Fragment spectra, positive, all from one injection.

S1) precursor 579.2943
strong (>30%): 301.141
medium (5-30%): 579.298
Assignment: Composition C32H44NaO8+; not identified further. Confidence 0.90. Retention 1.5 min.
Peak formulas, by exact mass: 579.298 = precursor; 301.141 = C16H22NaO4+

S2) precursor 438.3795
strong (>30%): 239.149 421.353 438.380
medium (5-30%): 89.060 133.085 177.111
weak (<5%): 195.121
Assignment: Ion C23H52NO6+, likely [M+NH4]+ of C23H48O6; structure open. Likely class: Organooxygen compounds. Confidence 0.98. Retention 2.0 min.
Structure candidates for C23H48O6 [M+NH4]+, most likely first: 2-[2-[2-[2-(2-tridecoxyethoxy)ethoxy]ethoxy]ethoxy]ethanol, CCCCCCCCCCCCCOCCOCCOCCOCCOCCO (0.20); CCCCCCCCCCCC(C)OCCOCCOCCOCCOCCO (in silico) (0.08); CC(C)CC(C)CCCC(C)CCOCCOCCOCCOCCOCCO (0.03); not listed (0.69)
Peak formulas, by exact mass: 438.380 = precursor; 421.353 = C23H49O6+; 239.149 = C10H23O6+

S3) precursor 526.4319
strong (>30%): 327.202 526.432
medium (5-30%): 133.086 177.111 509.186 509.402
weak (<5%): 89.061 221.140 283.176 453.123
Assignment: Ion C27H60NO8+, likely [M+NH4]+ of C27H56O8; structure open. Likely class: Organooxygen compounds. Confidence 0.92. Retention 2.1 min.
Peak formulas, by exact mass: 526.432 = precursor; 509.402 = C27H57O8+; 327.202 = C14H31O8+

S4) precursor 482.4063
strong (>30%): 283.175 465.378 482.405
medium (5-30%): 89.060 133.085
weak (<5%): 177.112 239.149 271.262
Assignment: Ion C25H56NO7+, likely [M+NH4]+ of C25H52O7; structure open. Likely class: Organooxygen compounds. Confidence 0.94. Retention 2.2 min.
Structure candidates for C25H52O7 [M+NH4]+, most likely first: CCCCCCCCCCCCCOCCOCCOCCOCCOCCOCCO (0.22); CCCCCCCCCCCC(C)OCCOCCOCCOCCOCCOCCO (in silico) (0.10); not listed (0.68)
Peak formulas, by exact mass: 482.405 = precursor; 465.378 = C25H53O7+; 283.175 = C12H27O7+; 239.149 = C10H23O6+

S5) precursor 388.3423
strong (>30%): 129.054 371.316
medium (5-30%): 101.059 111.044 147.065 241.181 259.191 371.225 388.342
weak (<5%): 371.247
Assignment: Composition C22H46NO4+; not identified further. Confidence 1.00. Retention 3.7 min.
Peak formulas, by exact mass: 388.342 = precursor; 371.316 = C22H43O4+; 259.191 = C14H27O4+; 147.065 = C6H11O4+; 129.054 = C6H9O3+; 111.044 = C6H7O2+; 101.059 = C5H9O2+

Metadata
Organism or sample type: Homo sapiens
Material: cells
Medium: delipidated serum DMEM
Genotype: TM6SF2 E167K overexpression
Dose: 200 uM
Treatment: BSA-oleic acid
Strain: HuH-7_Lok
Method: positive mode QTOF
Time: 24 hours
Data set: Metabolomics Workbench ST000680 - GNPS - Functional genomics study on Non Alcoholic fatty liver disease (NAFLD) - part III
